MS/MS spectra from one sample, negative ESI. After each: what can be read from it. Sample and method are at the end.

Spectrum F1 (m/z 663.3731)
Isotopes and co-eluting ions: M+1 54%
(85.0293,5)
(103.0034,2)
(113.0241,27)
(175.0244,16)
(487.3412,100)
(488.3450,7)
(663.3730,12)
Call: C36H55O11-; most likely C36H56O11 as [M-H]-. No structure assigned. Likely class: Prenol lipids. Estimated probability 0.94. RT 4.5 min. Energy setting: 30.
Fragment ions: 85.0293 = C4H5O2-; 113.0241 = C5H5O3-; 175.0244 = C6H7O6-; 487.3412 = C30H47O5-; 663.3730 = precursor

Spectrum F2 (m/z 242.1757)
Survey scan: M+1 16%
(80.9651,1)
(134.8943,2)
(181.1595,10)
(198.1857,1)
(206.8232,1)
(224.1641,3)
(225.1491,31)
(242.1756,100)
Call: C13H24NO3-; most likely C13H25NO3 as [M-H]-. No structure assigned. Likely class: Fatty Acyls. Estimated probability 0.99. RT 4.5 min. Energy setting: 30.
Fragment ions: 181.1595 = C12H21O- (CH3NO2 lost); 224.1641 = C13H22NO2- (H2O lost); 225.1491 = C13H21O3- (NH3 lost); 242.1756 = precursor
Ranked candidates for C13H25NO3 [M-H]-: 13-amino-13-oxotridecanoic acid, NC(=O)CCCCCCCCCCCC(=O)O (in silico): 0.17; none of these: 0.83

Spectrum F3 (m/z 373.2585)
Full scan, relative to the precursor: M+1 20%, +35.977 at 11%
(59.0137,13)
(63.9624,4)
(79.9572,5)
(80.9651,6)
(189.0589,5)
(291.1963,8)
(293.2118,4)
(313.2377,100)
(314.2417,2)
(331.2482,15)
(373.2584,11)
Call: Ion formula C20H37O6-; adduct and structure open. Estimated probability 0.97. RT 4.5 min. Energy setting: 30.
Fragment ions: 59.0137 = C2H3O2-; 291.1963 = C18H27O3- (C2H10O3 lost); 313.2377 = C18H33O4- (C2H4O2 lost); 331.2482 = C18H35O5- (C2H2O lost); 373.2584 = precursor

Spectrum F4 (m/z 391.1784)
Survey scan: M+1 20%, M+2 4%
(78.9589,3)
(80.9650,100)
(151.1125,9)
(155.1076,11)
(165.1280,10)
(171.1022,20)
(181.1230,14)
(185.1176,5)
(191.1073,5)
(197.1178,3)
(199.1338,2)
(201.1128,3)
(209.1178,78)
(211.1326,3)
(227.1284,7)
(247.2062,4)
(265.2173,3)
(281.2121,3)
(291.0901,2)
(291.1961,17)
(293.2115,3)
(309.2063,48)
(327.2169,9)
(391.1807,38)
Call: Ion formula C18H31O7S-; adduct and structure open. Estimated probability 0.93. RT 4.5 min. Energy setting: 30.
Fragment ions: 80.9650 = HO3S-; 151.1125 = C10H15O-; 155.1076 = C9H15O2-; 165.1280 = C11H17O-; 171.1022 = C9H15O3-; 181.1230 = C11H17O2-; 185.1176 = C10H17O3-; 191.1073 = C12H15O2-; 209.1178 = C12H17O3-; 227.1284 = C12H19O4-; 291.1961 = C18H27O3- (H4O4S lost); 309.2063 = C18H29O4- (H2O3S lost); 327.2169 = C18H31O5- (O2S lost); 391.1807 = precursor

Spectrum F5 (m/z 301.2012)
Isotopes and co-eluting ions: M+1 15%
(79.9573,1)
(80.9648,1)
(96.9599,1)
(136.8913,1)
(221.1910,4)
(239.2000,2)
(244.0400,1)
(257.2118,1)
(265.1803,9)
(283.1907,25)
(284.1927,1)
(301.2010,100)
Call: C16H29O5-; most likely C16H30O5 as [M-H]-. No structure assigned. Likely class: Fatty Acyls. Estimated probability 0.99. RT 4.5 min. Energy setting: 30.
Fragment ions: 221.1910 = C15H25O- (CH4O4 lost); 265.1803 = C16H25O3- (2 H2O lost); 283.1907 = C16H27O4- (H2O lost); 301.2010 = precursor
Ranked candidates for C16H30O5 [M-H]-: 5-hydroxyhexadecanedioic acid, O=C(O)CCCCCCCCCCC(O)CCCC(=O)O: 0.10; 4-hydroxyhexadecanedioic acid, O=C(O)CCCCCCCCCCCC(O)CCC(=O)O: 0.04; xi-8-Hydroxyhexadecanedioic acid, O=C(O)CCCCCCCC(O)CCCCCCC(=O)O: 0.04; O=C(O)CCCCCCCCCC(O)CCCCC(=O)O (in silico): 0.04; xi-7-Hydroxyhexadecanedioic acid, O=C(O)CCCCCCCCC(O)CCCCCC(=O)O: 0.03; none of these: 0.75

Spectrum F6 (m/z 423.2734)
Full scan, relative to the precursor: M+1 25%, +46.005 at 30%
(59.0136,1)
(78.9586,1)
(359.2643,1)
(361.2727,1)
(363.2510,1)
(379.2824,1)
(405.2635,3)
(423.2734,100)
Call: Ion formula C24H39O6-; adduct and structure open. Estimated probability 1.00. RT 4.5 min. Energy setting: 30.
Fragment ions: 59.0136 = C2H3O2-; 405.2635 = C24H37O5- (H2O lost); 423.2734 = precursor

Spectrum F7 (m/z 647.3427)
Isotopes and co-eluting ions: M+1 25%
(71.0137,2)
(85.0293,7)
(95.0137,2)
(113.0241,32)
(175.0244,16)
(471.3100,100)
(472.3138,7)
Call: C35H51O11-; most likely C35H52O11 as [M-H]-. No structure assigned. Estimated probability 0.91. RT 4.6 min. Energy setting: 30.
Fragment ions: 85.0293 = C4H5O2-; 113.0241 = C5H5O3-; 175.0244 = C6H7O6-; 471.3100 = C29H43O5-

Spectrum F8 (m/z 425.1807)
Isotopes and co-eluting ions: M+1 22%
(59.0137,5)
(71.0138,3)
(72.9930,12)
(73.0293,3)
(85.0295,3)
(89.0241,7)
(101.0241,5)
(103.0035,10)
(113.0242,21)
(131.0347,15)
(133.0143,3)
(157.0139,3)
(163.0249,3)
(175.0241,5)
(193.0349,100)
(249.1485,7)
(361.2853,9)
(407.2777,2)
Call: C21H29O9-; most likely C21H30O9 as [M-H]-. No structure assigned. Estimated probability 0.97. RT 4.6 min. Energy setting: 30.
Fragment ions: 59.0137 = C2H3O2-; 72.9930 = C2HO3-; 89.0241 = C3H5O3-; 101.0241 = C4H5O3-; 103.0035 = C3H3O4-; 113.0242 = C5H5O3-; 131.0347 = C5H7O4-; 175.0241 = C6H7O6-; 193.0349 = C6H9O7-; 249.1485 = C15H21O3-

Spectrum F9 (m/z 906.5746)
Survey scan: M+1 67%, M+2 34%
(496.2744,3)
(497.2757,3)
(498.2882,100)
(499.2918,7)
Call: Not annotated. RT 4.6 min. Energy setting: 30.

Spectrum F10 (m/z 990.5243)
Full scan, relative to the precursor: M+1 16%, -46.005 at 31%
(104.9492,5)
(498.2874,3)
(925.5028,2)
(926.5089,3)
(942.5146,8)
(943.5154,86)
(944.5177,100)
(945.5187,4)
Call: Unassigned. RT 4.6 min. Energy setting: 30.

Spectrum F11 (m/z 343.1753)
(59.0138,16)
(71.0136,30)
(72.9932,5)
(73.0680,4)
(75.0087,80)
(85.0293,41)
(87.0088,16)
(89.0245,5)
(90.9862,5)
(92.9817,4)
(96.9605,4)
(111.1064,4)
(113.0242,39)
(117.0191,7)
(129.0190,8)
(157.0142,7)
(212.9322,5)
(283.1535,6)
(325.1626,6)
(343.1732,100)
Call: No annotation. RT 4.6 min. Energy setting: 30.

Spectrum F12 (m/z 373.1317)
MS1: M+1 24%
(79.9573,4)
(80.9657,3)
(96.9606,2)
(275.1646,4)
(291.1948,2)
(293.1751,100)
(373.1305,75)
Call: C17H25O7S-; most likely C17H26O7S as [M-H]-. No structure assigned. Estimated probability 0.97. RT 4.6 min. Energy setting: 30.
Fragment ions: 275.1646 = C17H23O3- (H2O4S lost); 293.1751 = C17H25O4- (SO3 lost); 373.1305 = precursor

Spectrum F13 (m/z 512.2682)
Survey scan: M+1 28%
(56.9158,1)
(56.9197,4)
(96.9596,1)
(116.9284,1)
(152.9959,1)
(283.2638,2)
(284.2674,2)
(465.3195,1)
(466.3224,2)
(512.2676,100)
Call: Unknown. RT 4.6 min. Energy setting: 30.

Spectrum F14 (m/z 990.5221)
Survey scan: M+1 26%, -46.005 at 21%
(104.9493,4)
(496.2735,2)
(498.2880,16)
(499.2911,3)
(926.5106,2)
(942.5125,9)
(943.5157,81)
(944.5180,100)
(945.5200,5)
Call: Unassigned. RT 4.6 min. Energy setting: 30.

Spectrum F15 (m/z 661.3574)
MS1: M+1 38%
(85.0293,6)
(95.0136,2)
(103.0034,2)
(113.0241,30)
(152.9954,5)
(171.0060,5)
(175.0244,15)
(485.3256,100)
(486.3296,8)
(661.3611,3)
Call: C36H53O11-; most likely C36H54O11 as [M-H]-. No structure assigned. Estimated probability 0.99. RT 4.6 min. Energy setting: 30.
Fragment ions: 85.0293 = C4H5O2-; 113.0241 = C5H5O3-; 175.0244 = C6H7O6-; 485.3256 = C30H45O5-; 661.3611 = precursor

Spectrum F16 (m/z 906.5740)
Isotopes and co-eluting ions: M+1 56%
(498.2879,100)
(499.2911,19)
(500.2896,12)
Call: No annotation. RT 4.7 min. Energy setting: 30.

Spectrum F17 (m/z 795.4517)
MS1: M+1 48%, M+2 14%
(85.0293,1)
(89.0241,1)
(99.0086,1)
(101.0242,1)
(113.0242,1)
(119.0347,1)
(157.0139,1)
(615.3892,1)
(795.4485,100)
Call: C42H67O14-; most likely C42H68O14 as [M-H]-. No structure assigned. Likely class: Prenol lipids. Estimated probability 1.00. RT 4.7 min. Energy setting: 30.
Fragment ions: 85.0293 = C4H5O2-; 89.0241 = C3H5O3-; 99.0086 = C4H3O3-; 101.0242 = C4H5O3-; 113.0242 = C5H5O3-; 119.0347 = C4H7O4-; 157.0139 = C6H5O5-; 615.3892 = C36H55O8-; 795.4485 = precursor
Ranked candidates for C42H68O14 [M-H]-: Soyasaponin III, CC1(C)CC(O)C2(C)CCC3(C)C(=CCC4C5(C)CCC(OC6OC(C(=O)O)C(O)C(O)C6OC6OC(CO)C(O)C(O)C6O)C(C)(CO)C5CCC43C)C2C1: 0.30; CC1(C)CCC2(CO)C(O)CC3(C)C(=CCC4C5(C)CCC(OC6OC(C(=O)O)C(O)C(O)C6OC6OC(CO)C(O)C(O)C6O)C(C)(C)C5CCC43C)C2C1: 0.05; CC1(C)CCC2(CO)C(O)CC3(C)C(=CCC4C5(C)CCC(OC6OC(C(=O)O)C(O)C(OC7OC(CO)C(O)C(O)C7O)C6O)C(C)(C)C5CCC43C)C2C1: 0.04; none of these: 0.61

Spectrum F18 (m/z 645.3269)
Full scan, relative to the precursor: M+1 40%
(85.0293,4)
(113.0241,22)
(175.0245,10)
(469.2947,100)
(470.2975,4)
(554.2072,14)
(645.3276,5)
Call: C35H49O11-; most likely C35H50O11 as [M-H]-. No structure assigned. Estimated probability 0.94. RT 4.8 min. Energy setting: 30.
Fragment ions: 85.0293 = C4H5O2-; 113.0241 = C5H5O3-; 175.0245 = C6H7O6-; 469.2947 = C29H41O5-; 645.3276 = precursor

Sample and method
Organism or sample type: Mus musculus
MS platform: Thermo Orbitrap Exploris 120
Preparation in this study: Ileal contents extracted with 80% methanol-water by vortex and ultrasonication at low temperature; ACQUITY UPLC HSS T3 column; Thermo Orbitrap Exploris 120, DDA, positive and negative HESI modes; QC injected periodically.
Extract: 80% methanol-water
Material: ileal contents
Strain: C57BL/6J
Time: 8 weeks
Treatment: sodium fluoride (gavage)
Dose: 12 mg/kg
Dataset: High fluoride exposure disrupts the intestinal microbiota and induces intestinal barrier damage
